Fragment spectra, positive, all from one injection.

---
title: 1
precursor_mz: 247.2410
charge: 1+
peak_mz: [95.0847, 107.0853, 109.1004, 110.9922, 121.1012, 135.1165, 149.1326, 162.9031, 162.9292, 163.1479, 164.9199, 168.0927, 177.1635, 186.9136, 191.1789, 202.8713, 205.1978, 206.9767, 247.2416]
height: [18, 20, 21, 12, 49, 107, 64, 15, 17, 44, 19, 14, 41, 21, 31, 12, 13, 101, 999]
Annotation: The ion is C18H31+. Another ion of the same compound would help confirm this. Confidence 0.94. tR 31 s.
Peak assignments: m/z 95.0847 C7H11+ (loss of C11H20) | m/z 107.0853 C8H11+ (loss of C10H20) | m/z 109.1004 C8H13+ (loss of C10H18) | m/z 121.1012 C9H13+ (loss of C9H18) | m/z 135.1165 C10H15+ (loss of C8H16) | m/z 149.1326 C11H17+ (loss of C7H14) | m/z 163.1479 C12H19+ (loss of C6H12) | m/z 177.1635 C13H21+ (loss of C5H10) | m/z 191.1789 C14H23+ (loss of C4H8) | m/z 247.2416 C18H31+ (precursor)

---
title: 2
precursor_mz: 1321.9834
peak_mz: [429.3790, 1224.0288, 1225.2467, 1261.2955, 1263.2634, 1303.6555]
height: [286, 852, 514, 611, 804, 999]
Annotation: Unknown. tR 41 s.

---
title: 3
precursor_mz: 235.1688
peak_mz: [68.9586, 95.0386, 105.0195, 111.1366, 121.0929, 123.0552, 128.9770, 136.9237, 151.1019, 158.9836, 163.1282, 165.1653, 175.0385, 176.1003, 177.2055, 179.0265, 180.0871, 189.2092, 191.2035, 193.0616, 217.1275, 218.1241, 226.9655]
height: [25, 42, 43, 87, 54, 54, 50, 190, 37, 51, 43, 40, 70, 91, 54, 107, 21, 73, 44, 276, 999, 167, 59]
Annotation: No confident match or formula. tR 59 s.

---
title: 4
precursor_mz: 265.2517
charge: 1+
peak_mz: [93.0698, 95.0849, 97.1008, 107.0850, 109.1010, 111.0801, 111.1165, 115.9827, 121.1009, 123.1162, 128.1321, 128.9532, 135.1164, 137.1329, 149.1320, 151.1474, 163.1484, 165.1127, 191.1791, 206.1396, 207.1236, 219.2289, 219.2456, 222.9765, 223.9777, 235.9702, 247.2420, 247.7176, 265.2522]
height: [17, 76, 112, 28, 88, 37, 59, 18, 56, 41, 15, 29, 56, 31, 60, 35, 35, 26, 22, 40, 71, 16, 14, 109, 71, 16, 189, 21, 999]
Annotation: The ion is C18H33O+. Likely class: Fatty Acyls. Confidence 1.00. tR 137 s.
Peak assignments: m/z 93.0698 C7H9+ (loss of C11H24O) | m/z 95.0849 C7H11+ (loss of C11H22O) | m/z 97.1008 C7H13+ (loss of C11H20O) | m/z 107.0850 C8H11+ (loss of C10H22O) | m/z 109.1010 C8H13+ (loss of C10H20O) | m/z 111.0801 C7H11O+ (loss of C11H22) | m/z 111.1165 C8H15+ (loss of C10H18O) | m/z 121.1009 C9H13+ (loss of C9H20O) | m/z 123.1162 C9H15+ (loss of C9H18O) | m/z 135.1164 C10H15+ (loss of C8H18O) | m/z 137.1329 C10H17+ (loss of C8H16O) | m/z 149.1320 C11H17+ (loss of C7H16O) | m/z 151.1474 C11H19+ (loss of C7H14O) | m/z 163.1484 C12H19+ (loss of C6H14O) | m/z 191.1791 C14H23+ (loss of C4H10O) | m/z 247.2420 C18H31+ (loss of H2O) | m/z 265.2522 C18H33O+ (precursor)

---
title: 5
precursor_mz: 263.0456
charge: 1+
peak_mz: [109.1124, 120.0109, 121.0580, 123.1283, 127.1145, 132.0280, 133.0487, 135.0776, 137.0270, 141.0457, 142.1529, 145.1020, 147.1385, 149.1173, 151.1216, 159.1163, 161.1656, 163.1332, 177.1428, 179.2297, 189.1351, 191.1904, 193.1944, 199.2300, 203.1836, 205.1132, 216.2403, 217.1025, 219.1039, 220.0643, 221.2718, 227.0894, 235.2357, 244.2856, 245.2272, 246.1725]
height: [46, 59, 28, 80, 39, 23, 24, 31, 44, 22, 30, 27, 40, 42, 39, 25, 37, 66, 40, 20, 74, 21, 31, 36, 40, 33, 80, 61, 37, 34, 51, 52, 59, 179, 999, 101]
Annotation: No annotation. tR 171 s.

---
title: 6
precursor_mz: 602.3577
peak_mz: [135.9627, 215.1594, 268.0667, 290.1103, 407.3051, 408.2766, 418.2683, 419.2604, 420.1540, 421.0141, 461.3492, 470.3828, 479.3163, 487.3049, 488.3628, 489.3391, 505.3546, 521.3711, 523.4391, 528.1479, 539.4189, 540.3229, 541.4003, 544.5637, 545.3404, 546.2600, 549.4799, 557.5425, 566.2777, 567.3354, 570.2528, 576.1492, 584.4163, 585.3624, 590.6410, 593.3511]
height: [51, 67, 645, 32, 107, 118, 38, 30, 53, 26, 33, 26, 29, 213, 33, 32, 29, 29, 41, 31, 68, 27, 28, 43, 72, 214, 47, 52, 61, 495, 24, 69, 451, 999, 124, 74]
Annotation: Unassigned. tR 184 s.

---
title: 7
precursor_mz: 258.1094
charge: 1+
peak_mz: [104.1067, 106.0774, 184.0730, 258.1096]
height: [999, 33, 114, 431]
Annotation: The ion is C8H21NO6P+. Confidence 0.92. tR 216 s.
Peak assignments: m/z 104.1067 C5H14NO+ (loss of C3H7O5P) | m/z 184.0730 C5H15NO4P+ (loss of C3H6O2) | m/z 258.1096 C8H21NO6P+ (precursor)

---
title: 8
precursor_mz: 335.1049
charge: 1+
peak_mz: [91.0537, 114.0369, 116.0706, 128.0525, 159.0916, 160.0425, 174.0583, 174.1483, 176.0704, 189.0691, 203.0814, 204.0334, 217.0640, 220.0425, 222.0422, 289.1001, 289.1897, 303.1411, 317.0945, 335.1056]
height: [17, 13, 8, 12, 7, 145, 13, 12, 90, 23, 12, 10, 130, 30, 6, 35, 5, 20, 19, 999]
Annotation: C16H18N2O4S, [M+H]+: Penicillin G or an isomer (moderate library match). CC1(C)SC2C(N=C(O)Cc3ccccc3)C(=O)N2C1C(=O)O. tR 229 s.
Peak assignments: m/z 91.0537 C7H7+ | m/z 114.0369 C5H8NS+ | m/z 116.0706 C5H10NO2+ | m/z 128.0525 C6H10NS+ | m/z 160.0425 C6H10NO2S+ (loss of C10H9NO2) | m/z 174.0583 C7H12NO2S+ (loss of C9H7NO2) | m/z 176.0704 C10H10NO2+ (loss of C6H9NO2S) | m/z 203.0814 C11H11N2O2+ (loss of C5H8O2S) | m/z 217.0640 C8H13N2O3S+ (loss of C8H6O) | m/z 220.0425 C11H10NO2S+ (loss of C5H9NO2) | m/z 289.1001 C15H17N2O2S+ (loss of CH2O2) | m/z 317.0945 C16H17N2O3S+ (loss of H2O) | m/z 335.1056 C16H19N2O4S+ (precursor)

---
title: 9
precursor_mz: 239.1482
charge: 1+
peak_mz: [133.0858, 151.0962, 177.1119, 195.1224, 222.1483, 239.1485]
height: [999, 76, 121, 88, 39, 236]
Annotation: [M+H]+ of C10H22O6: pentaethylene glycol, OCCOCCOCCOCCOCCO, or an isomer much like it. Likely class: Organooxygen compounds. Confidence 0.93. tR 236 s.
Chance of each structure for C10H22O6 [M+H]+: pentaethylene glycol, OCCOCCOCCOCCOCCO: 47% | other: 53%
Peak assignments: m/z 133.0858 C6H13O3+ (loss of C4H10O3) | m/z 151.0962 C6H15O4+ (loss of C4H8O2) | m/z 177.1119 C8H17O4+ (loss of C2H6O2) | m/z 195.1224 C8H19O5+ (loss of C2H4O) | m/z 239.1485 C10H23O6+ (precursor)

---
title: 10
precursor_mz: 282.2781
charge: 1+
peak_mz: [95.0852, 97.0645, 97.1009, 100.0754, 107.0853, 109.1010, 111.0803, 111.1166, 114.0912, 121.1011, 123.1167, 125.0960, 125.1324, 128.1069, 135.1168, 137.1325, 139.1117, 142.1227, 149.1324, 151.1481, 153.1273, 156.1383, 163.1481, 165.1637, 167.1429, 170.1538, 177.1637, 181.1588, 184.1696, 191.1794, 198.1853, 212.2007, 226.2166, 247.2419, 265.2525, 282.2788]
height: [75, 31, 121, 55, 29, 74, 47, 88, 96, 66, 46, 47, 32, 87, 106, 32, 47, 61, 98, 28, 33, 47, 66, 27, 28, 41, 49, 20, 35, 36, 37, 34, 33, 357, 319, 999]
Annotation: Lipid FA 18:1 amide (C18H35NO, [M+H]+), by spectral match. The chain is known only by its carbons and double bonds. tR 262 s.
Peak assignments: m/z 95.0852 C7H11+ (loss of C11H25NO) | m/z 97.0645 C6H9O+ (loss of C12H27N) | m/z 97.1009 C7H13+ (loss of C11H23NO) | m/z 100.0754 C5H10NO+ (loss of C13H26) | m/z 107.0853 C8H11+ (loss of C10H25NO) | m/z 109.1010 C8H13+ (loss of C10H23NO) | m/z 111.0803 C7H11O+ (loss of C11H25N) | m/z 111.1166 C8H15+ (loss of C10H21NO) | m/z 114.0912 C6H12NO+ (loss of C12H24) | m/z 121.1011 C9H13+ (loss of C9H23NO) | m/z 123.1167 C9H15+ (loss of C9H21NO) | m/z 125.0960 C8H13O+ (loss of C10H23N) | m/z 125.1324 C9H17+ (loss of C9H19NO) | m/z 128.1069 C7H14NO+ (loss of C11H22) | m/z 135.1168 C10H15+ (loss of C8H21NO) | m/z 137.1325 C10H17+ (loss of C8H19NO) | m/z 139.1117 C9H15O+ (loss of C9H21N) | m/z 142.1227 C8H16NO+ (loss of C10H20) | m/z 149.1324 C11H17+ (loss of C7H19NO) | m/z 151.1481 C11H19+ (loss of C7H17NO) | m/z 153.1273 C10H17O+ (loss of C8H19N) | m/z 156.1383 C9H18NO+ (loss of C9H18) | m/z 165.1637 C12H21+ (loss of C6H15NO) | m/z 167.1429 C11H19O+ (loss of C7H17N) | m/z 170.1538 C10H20NO+ (loss of C8H16) | m/z 181.1588 C12H21O+ (loss of C6H15N) | m/z 184.1696 C11H22NO+ (loss of C7H14) | m/z 198.1853 C12H24NO+ (loss of C6H12) | m/z 212.2007 C13H26NO+ (loss of C5H10) | m/z 226.2166 C14H28NO+ (loss of C4H8) | m/z 247.2419 C18H31+ (loss of H2O + NH3) | m/z 265.2525 C18H33O+ (loss of NH3) | m/z 282.2788 C18H36NO+ (precursor)

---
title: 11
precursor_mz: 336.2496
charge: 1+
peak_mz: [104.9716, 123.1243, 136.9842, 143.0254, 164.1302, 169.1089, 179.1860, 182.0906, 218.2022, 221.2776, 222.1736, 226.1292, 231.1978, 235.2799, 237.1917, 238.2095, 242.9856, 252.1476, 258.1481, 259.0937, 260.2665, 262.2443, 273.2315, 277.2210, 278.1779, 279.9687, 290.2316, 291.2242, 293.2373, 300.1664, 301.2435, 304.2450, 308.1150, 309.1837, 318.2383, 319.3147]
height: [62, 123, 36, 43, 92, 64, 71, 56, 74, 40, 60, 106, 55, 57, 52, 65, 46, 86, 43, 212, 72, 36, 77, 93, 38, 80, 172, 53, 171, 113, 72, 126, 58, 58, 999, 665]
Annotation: Unassigned. tR 302 s.

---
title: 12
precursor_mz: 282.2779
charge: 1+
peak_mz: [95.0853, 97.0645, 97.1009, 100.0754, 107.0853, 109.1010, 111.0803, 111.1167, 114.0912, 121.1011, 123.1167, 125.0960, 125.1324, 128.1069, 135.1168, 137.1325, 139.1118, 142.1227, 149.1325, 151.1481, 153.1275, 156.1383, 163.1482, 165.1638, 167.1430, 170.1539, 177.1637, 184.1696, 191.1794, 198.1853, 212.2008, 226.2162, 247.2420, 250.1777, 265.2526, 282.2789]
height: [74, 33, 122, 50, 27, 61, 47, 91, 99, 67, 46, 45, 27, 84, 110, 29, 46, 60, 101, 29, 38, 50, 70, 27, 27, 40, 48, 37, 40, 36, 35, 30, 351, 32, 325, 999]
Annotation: [M+H]+ of FA 18:1 amide, C18H35NO; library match, given at the level the spectrum supports. tR 324 s.
Peak assignments: m/z 95.0853 C7H11+ (loss of C11H25NO) | m/z 97.0645 C6H9O+ (loss of C12H27N) | m/z 97.1009 C7H13+ (loss of C11H23NO) | m/z 100.0754 C5H10NO+ (loss of C13H26) | m/z 107.0853 C8H11+ (loss of C10H25NO) | m/z 109.1010 C8H13+ (loss of C10H23NO) | m/z 111.0803 C7H11O+ (loss of C11H25N) | m/z 111.1167 C8H15+ (loss of C10H21NO) | m/z 114.0912 C6H12NO+ (loss of C12H24) | m/z 121.1011 C9H13+ (loss of C9H23NO) | m/z 123.1167 C9H15+ (loss of C9H21NO) | m/z 125.0960 C8H13O+ (loss of C10H23N) | m/z 125.1324 C9H17+ (loss of C9H19NO) | m/z 128.1069 C7H14NO+ (loss of C11H22) | m/z 135.1168 C10H15+ (loss of C8H21NO) | m/z 137.1325 C10H17+ (loss of C8H19NO) | m/z 139.1118 C9H15O+ (loss of C9H21N) | m/z 142.1227 C8H16NO+ (loss of C10H20) | m/z 149.1325 C11H17+ (loss of C7H19NO) | m/z 151.1481 C11H19+ (loss of C7H17NO) | m/z 153.1275 C10H17O+ (loss of C8H19N) | m/z 156.1383 C9H18NO+ (loss of C9H18) | m/z 165.1638 C12H21+ (loss of C6H15NO) | m/z 167.1430 C11H19O+ (loss of C7H17N) | m/z 170.1539 C10H20NO+ (loss of C8H16) | m/z 184.1696 C11H22NO+ (loss of C7H14) | m/z 198.1853 C12H24NO+ (loss of C6H12) | m/z 212.2008 C13H26NO+ (loss of C5H10) | m/z 226.2162 C14H28NO+ (loss of C4H8) | m/z 247.2420 C18H31+ (loss of H2O + NH3) | m/z 265.2526 C18H33O+ (loss of NH3) | m/z 282.2789 C18H36NO+ (precursor)

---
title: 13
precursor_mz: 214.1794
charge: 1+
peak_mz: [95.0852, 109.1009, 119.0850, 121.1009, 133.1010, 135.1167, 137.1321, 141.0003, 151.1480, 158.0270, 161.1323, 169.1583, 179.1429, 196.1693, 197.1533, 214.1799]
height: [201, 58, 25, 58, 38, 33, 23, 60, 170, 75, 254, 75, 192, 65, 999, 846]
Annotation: The ion is C12H24NO2+. Confidence 0.95. tR 327 s.
Peak assignments: m/z 95.0852 C7H11+ (loss of C5H13NO2) | m/z 109.1009 C8H13+ (loss of C4H11NO2) | m/z 121.1009 C9H13+ (loss of C3H11NO2) | m/z 151.1480 C11H19+ (loss of CH5NO2) | m/z 161.1323 C12H17+ (loss of 2 H2O + NH3) | m/z 169.1583 C11H21O+ (loss of CH3NO) | m/z 179.1429 C12H19O+ (loss of H2O + NH3) | m/z 196.1693 C12H22NO+ (loss of H2O) | m/z 197.1533 C12H21O2+ (loss of NH3) | m/z 214.1799 C12H24NO2+ (precursor)

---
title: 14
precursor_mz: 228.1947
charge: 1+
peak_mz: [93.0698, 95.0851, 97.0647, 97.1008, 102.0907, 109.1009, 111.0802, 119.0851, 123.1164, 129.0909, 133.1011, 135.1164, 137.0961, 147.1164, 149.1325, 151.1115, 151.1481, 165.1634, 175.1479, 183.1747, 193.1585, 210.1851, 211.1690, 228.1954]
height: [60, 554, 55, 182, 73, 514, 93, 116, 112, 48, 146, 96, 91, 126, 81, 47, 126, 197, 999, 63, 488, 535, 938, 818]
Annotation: The ion is C13H26NO2+. Likely class: Fatty Acyls. Confidence 1.00. tR 336 s.
Peak assignments: m/z 93.0698 C7H9+ (loss of C6H17NO2) | m/z 95.0851 C7H11+ (loss of C6H15NO2) | m/z 97.0647 C6H9O+ (loss of C7H17NO) | m/z 97.1008 C7H13+ (loss of C6H13NO2) | m/z 102.0907 C5H12NO+ (loss of C8H14O) | m/z 109.1009 C8H13+ (loss of C5H13NO2) | m/z 111.0802 C7H11O+ (loss of C6H15NO) | m/z 119.0851 C9H11+ (loss of C4H15NO2) | m/z 123.1164 C9H15+ (loss of C4H11NO2) | m/z 129.0909 C7H13O2+ (loss of C6H13N) | m/z 133.1011 C10H13+ (loss of C3H13NO2) | m/z 135.1164 C10H15+ (loss of C3H11NO2) | m/z 147.1164 C11H15+ (loss of C2H11NO2) | m/z 149.1325 C11H17+ (loss of C2H9NO2) | m/z 151.1115 C10H15O+ (loss of C3H11NO) | m/z 151.1481 C11H19+ (loss of C2H7NO2) | m/z 165.1634 C12H21+ (loss of CH5NO2) | m/z 175.1479 C13H19+ (loss of 2 H2O + NH3) | m/z 183.1747 C12H23O+ (loss of CH3NO) | m/z 193.1585 C13H21O+ (loss of H2O + NH3) | m/z 210.1851 C13H24NO+ (loss of H2O) | m/z 211.1690 C13H23O2+ (loss of NH3) | m/z 228.1954 C13H26NO2+ (precursor)

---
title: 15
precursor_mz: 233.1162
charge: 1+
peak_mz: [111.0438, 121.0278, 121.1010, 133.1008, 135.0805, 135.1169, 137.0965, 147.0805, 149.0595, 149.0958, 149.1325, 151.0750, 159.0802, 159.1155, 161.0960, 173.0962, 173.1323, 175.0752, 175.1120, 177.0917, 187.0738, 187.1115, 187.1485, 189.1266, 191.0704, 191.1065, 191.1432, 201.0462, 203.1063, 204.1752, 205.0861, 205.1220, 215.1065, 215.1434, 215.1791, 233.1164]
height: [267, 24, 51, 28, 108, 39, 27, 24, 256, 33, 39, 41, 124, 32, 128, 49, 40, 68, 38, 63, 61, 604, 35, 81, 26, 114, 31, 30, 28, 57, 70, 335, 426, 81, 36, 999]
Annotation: The ion is C14H17O3+. Confidence 0.99. tR 363 s.
Peak assignments: m/z 111.0438 C6H7O2+ (loss of C8H10O) | m/z 121.1010 C9H13+ (loss of C5H4O3) | m/z 133.1008 C10H13+ (loss of C4H4O3) | m/z 135.0805 C9H11O+ (loss of C5H6O2) | m/z 135.1169 C10H15+ (loss of C4H2O3) | m/z 137.0965 C9H13O+ (loss of C5H4O2) | m/z 149.0595 C9H9O2+ (loss of C5H8O) | m/z 149.0958 C10H13O+ (loss of C4H4O2) | m/z 149.1325 C11H17+ (loss of C3O3) | m/z 151.0750 C9H11O2+ (loss of C5H6O) | m/z 159.0802 C11H11O+ (loss of C3H6O2) | m/z 161.0960 C11H13O+ (loss of C3H4O2) | m/z 173.0962 C12H13O+ (loss of C2H4O2) | m/z 175.0752 C11H11O2+ (loss of C3H6O) | m/z 175.1120 C12H15O+ (loss of C2H2O2) | m/z 177.0917 C11H13O2+ (loss of C3H4O) | m/z 187.1115 C13H15O+ (loss of CH2O2) | m/z 189.1266 C13H17O+ (loss of CO2) | m/z 191.0704 C11H11O3+ (loss of C3H6) | m/z 191.1065 C12H15O2+ (loss of C2H2O) | m/z 203.1063 C13H15O2+ (loss of CH2O) | m/z 205.0861 C12H13O3+ (loss of C2H4) | m/z 205.1220 C13H17O2+ (loss of CO) | m/z 215.1065 C14H15O2+ (loss of H2O) | m/z 233.1164 C14H17O3+ (precursor)

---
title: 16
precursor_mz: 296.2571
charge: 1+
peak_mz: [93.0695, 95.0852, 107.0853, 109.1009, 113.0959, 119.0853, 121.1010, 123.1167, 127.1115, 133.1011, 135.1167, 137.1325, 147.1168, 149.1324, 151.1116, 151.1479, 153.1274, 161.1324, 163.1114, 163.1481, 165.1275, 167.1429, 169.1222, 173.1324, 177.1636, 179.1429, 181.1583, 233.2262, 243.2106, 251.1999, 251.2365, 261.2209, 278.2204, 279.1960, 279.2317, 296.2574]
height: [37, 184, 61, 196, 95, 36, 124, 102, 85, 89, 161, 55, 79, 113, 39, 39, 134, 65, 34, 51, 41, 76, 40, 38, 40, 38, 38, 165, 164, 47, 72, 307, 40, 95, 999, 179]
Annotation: The ion is C18H34NO2+. Confidence 1.00. tR 368 s.
Peak assignments: m/z 95.0852 C7H11+ | m/z 107.0853 C8H11+ (loss of C10H23NO2) | m/z 109.1009 C8H13+ (loss of C10H21NO2) | m/z 113.0959 C7H13O+ (loss of C11H21NO) | m/z 121.1010 C9H13+ (loss of C9H21NO2) | m/z 123.1167 C9H15+ (loss of C9H19NO2) | m/z 127.1115 C8H15O+ (loss of C10H19NO) | m/z 133.1011 C10H13+ (loss of C8H21NO2) | m/z 135.1167 C10H15+ (loss of C8H19NO2) | m/z 137.1325 C10H17+ (loss of C8H17NO2) | m/z 147.1168 C11H15+ (loss of C7H19NO2) | m/z 149.1324 C11H17+ (loss of C7H17NO2) | m/z 153.1274 C10H17O+ (loss of C8H17NO) | m/z 161.1324 C12H17+ (loss of C6H17NO2) | m/z 163.1481 C12H19+ (loss of C6H15NO2) | m/z 165.1275 C11H17O+ (loss of C7H17NO) | m/z 167.1429 C11H19O+ (loss of C7H15NO) | m/z 169.1222 C10H17O2+ (loss of C8H17N) | m/z 233.2262 C17H29+ (loss of CH5NO2) | m/z 243.2106 C18H27+ (loss of 2 H2O + NH3) | m/z 251.1999 C16H27O2+ (loss of C2H7N) | m/z 251.2365 C17H31O+ (loss of CH3NO) | m/z 261.2209 C18H29O+ (loss of H2O + NH3) | m/z 279.2317 C18H31O2+ (loss of NH3) | m/z 296.2574 C18H34NO2+ (precursor)

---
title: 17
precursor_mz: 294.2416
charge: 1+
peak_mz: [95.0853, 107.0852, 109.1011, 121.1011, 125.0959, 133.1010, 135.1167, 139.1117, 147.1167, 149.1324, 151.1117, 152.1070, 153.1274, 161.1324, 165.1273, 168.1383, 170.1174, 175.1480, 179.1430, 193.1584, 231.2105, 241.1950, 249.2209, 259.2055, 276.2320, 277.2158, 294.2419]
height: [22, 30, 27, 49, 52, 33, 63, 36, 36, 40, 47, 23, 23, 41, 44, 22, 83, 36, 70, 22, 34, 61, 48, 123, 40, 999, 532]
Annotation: The ion is C18H32NO2+. Confidence 1.00. tR 376 s.
Peak assignments: m/z 121.1011 C9H13+ (loss of C9H19NO2) | m/z 125.0959 C8H13O+ (loss of C10H19NO) | m/z 135.1167 C10H15+ (loss of C8H17NO2) | m/z 149.1324 C11H17+ (loss of C7H15NO2) | m/z 151.1117 C10H15O+ (loss of C8H17NO) | m/z 161.1324 C12H17+ (loss of C6H15NO2) | m/z 165.1273 C11H17O+ (loss of C7H15NO) | m/z 170.1174 C9H16NO2+ (loss of C9H16) | m/z 179.1430 C12H19O+ (loss of C6H13NO) | m/z 241.1950 C18H25+ (loss of 2 H2O + NH3) | m/z 249.2209 C17H29O+ (loss of CH3NO) | m/z 259.2055 C18H27O+ (loss of H2O + NH3) | m/z 276.2320 C18H30NO+ (loss of H2O) | m/z 277.2158 C18H29O2+ (loss of NH3) | m/z 294.2419 C18H32NO2+ (precursor)

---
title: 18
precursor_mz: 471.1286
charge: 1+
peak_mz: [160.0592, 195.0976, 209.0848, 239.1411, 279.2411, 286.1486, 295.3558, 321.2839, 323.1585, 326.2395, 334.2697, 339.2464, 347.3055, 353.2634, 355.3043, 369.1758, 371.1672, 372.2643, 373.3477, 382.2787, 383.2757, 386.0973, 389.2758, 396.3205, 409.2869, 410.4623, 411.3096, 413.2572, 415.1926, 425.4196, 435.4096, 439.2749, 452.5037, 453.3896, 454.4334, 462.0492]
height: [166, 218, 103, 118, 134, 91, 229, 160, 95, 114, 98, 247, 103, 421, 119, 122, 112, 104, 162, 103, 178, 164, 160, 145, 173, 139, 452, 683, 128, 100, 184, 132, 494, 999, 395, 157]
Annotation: Unassigned. tR 399 s.

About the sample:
Source: Homo sapiens
MS platform: LTQ Orbitrap Velos
Preparation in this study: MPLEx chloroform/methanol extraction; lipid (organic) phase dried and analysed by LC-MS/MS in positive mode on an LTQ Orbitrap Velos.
This injection: method: lipidomics, positive mode; material: Calu-3 2B4 cells; treatment: MERS-CoV delta4b mutant infection; time: 3 hours
Dataset: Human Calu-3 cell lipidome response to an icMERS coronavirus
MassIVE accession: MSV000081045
